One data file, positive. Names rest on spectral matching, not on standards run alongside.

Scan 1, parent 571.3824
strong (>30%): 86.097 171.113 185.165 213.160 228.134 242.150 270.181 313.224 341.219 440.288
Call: C27H51N6O7+; most likely C27H50N6O7 as [M+H]+. No structure assigned. Class: Carboxylic acids and derivatives. Estimated probability 0.99. RT 304 s.
Fragment ions: 440.288: C21H38N5O5+ | 341.219: C16H29N4O4+ | 313.224: C15H29N4O3+ | 270.181: C13H24N3O3+ | 242.150: C11H20N3O3+ | 228.134: C10H18N3O3+ | 213.160: C11H21N2O2+ | 185.165: C10H21N2O+ | 171.113: C8H15N2O2+ | 86.097: C5H12N+

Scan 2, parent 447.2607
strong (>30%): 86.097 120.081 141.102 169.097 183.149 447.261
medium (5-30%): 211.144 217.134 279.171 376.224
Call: C23H35N4O5+; most likely C23H34N4O5 as [M+H]+. No structure assigned. Class: Polypeptides. Estimated probability 0.94. RT 303 s.
Fragment ions: 447.261: precursor | 376.224: C20H30N3O4+ (C3H5NO lost) | 279.171: C15H23N2O3+ | 217.134: C13H17N2O+ | 211.144: C11H19N2O2+ | 183.149: C10H19N2O+ | 169.097: C8H13N2O2+ | 141.102: C7H13N2O+ | 120.081: C8H10N+ | 86.097: C5H12N+

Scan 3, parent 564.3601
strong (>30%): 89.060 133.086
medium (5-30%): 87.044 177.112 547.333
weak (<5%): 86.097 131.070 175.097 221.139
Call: [M+NH4]+ of dodecaethylene glycol (C24H50O13); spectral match. OCCOCCOCCOCCOCCOCCOCCOCCOCCOCCOCCOCCO. (Organooxygen compounds). RT 303 s.
Fragment ions: 547.333: C24H51O13+ (NH3 lost) | 221.139: C10H21O5+ (piece *CCOCCOCCOCCOCCO) | 177.112: C8H17O4+ (piece *CCOCCOCCOCCO) | 175.097: C8H15O4+ | 133.086: C6H13O3+ (piece *CCOCCOCCO) | 131.070: C6H11O3+ | 89.060: C4H9O2+ (piece *CCOCCO) | 87.044: C4H7O2+

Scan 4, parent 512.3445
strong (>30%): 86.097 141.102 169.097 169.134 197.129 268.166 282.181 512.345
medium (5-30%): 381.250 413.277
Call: C25H46N5O6+; most likely C25H45N5O6 as [M+H]+. No structure assigned. Class: Polypeptides. Estimated probability 0.98. RT 306 s.
Fragment ions: 512.345: precursor | 413.277: C20H37N4O5+ (C5H9NO lost) | 381.250: C19H33N4O4+ | 282.181: C14H24N3O3+ | 268.166: C13H22N3O3+ | 197.129: C10H17N2O2+ | 169.134: C9H17N2O+ | 169.097: C8H13N2O2+ | 141.102: C7H13N2O+ | 86.097: C5H12N+

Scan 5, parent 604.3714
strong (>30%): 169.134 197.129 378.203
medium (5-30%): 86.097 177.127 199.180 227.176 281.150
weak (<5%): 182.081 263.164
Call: C31H50N5O7+; most likely C31H49N5O7 as [M+H]+. No structure assigned. Class: Polypeptides. Estimated probability 0.98. RT 303 s.
Fragment ions: 378.203: C19H28N3O5+ | 281.150: C14H21N2O4+ | 263.164: C16H23O3+ | 227.176: C12H23N2O2+ | 199.180: C11H23N2O+ | 197.129: C10H17N2O2+ | 182.081: C9H12NO3+ | 177.127: C12H17O+ | 169.134: C9H17N2O+ | 86.097: C5H12N+

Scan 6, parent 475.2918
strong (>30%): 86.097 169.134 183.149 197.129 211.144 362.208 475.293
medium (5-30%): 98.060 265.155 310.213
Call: C25H39N4O5+; most likely C25H38N4O5 as [M+H]+. No structure assigned. Class: Polypeptides. Estimated probability 0.99. RT 310 s.
Fragment ions: 475.293: precursor | 362.208: C19H28N3O4+ | 310.213: C16H28N3O3+ | 265.155: C14H21N2O3+ | 211.144: C11H19N2O2+ | 197.129: C10H17N2O2+ | 183.149: C10H19N2O+ | 169.134: C9H17N2O+ | 98.060: C5H8NO+ | 86.097: C5H12N+
Possible structures for C25H38N4O5 [M+H]+ (probability): CC(C)CC(N)C(=O)N1CCCC1C(=O)NC(C(=O)NC(Cc1ccccc1)C(=O)O)C(C)C (in silico): 0.09 | CCC(C)C(N)C(=O)N1CCCC1C(=O)NC(C(=O)NC(Cc1ccccc1)C(=O)O)C(C)C (in silico): 0.08 | other: 0.83

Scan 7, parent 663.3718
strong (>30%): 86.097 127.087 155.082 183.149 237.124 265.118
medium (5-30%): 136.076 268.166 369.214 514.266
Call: C32H51N6O9+; most likely C32H50N6O9 as [M+H]+. No structure assigned. Class: Polypeptides. Estimated probability 0.96. RT 307 s.
Fragment ions: 514.266: C26H36N5O6+ | 268.166: C13H22N3O3+ | 265.118: C13H17N2O4+ | 237.124: C12H17N2O3+ | 183.149: C10H19N2O+ | 155.082: C7H11N2O2+ | 136.076: C8H10NO+ | 127.087: C6H11N2O+ | 86.097: C5H12N+

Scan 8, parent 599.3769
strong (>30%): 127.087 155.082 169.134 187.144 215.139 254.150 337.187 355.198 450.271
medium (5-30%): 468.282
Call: C28H51N6O8+; most likely C28H50N6O8 as [M+H]+. No structure assigned. Class: Polypeptides. Estimated probability 0.97. RT 305 s.
Fragment ions: 468.282: C22H38N5O6+ | 450.271: C22H36N5O5+ | 355.198: C16H27N4O5+ | 254.150: C12H20N3O3+ | 215.139: C10H19N2O3+ | 187.144: C9H19N2O2+ | 169.134: C9H17N2O+ | 155.082: C7H11N2O2+ | 127.087: C6H11N2O+

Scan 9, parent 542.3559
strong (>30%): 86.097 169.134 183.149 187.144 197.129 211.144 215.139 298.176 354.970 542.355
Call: C26H48N5O7+; most likely C26H47N5O7 as [M+H]+. No structure assigned. Estimated probability 0.92. RT 304 s.
Fragment ions: 542.355: precursor | 298.176: C14H24N3O4+ | 215.139: C10H19N2O3+ | 211.144: C11H19N2O2+ | 197.129: C10H17N2O2+ | 187.144: C9H19N2O2+ | 183.149: C10H19N2O+ | 169.134: C9H17N2O+ | 86.097: C5H12N+

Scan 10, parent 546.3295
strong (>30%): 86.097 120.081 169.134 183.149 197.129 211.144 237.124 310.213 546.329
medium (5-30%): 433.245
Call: C28H44N5O6+; most likely C28H43N5O6 as [M+H]+. No structure assigned. Class: Polypeptides. Estimated probability 0.99. RT 304 s.
Fragment ions: 546.329: precursor | 433.245: C22H33N4O5+ | 310.213: C16H28N3O3+ | 237.124: C12H17N2O3+ | 211.144: C11H19N2O2+ | 197.129: C10H17N2O2+ | 183.149: C10H19N2O+ | 169.134: C9H17N2O+ | 120.081: C8H10N+ | 86.097: C5H12N+

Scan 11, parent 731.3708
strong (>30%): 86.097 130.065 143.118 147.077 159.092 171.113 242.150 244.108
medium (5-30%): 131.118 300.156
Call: C34H51N8O10+; most likely C34H50N8O10 as [M+H]+. No structure assigned. Class: Polypeptides. Estimated probability 0.98. RT 302 s.
Fragment ions: 244.108: C13H14N3O2+ | 242.150: C11H20N3O3+ | 171.113: C8H15N2O2+ | 159.092: C10H11N2+ | 147.077: C5H11N2O3+ | 143.118: C7H15N2O+ | 131.118: C6H15N2O+ | 130.065: C9H8N+ | 86.097: C5H12N+

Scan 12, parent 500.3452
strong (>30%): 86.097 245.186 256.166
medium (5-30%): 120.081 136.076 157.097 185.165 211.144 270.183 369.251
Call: C24H46N5O6+; most likely C24H45N5O6 as [M+H]+. No structure assigned. Estimated probability 0.99. RT 311 s.
Fragment ions: 369.251: C18H33N4O4+ | 256.166: C12H22N3O3+ | 245.186: C12H25N2O3+ | 211.144: C11H19N2O2+ | 185.165: C10H21N2O+ | 157.097: C7H13N2O2+ | 136.076: C8H10NO+ | 120.081: C8H10N+ | 86.097: C5H12N+

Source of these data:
Organism or sample type: Escherichia coli
Instrument: Q Exactive
Run details: method: chelomics; treatment: domoic acid; strain: Nissle; material: culture extract
Project: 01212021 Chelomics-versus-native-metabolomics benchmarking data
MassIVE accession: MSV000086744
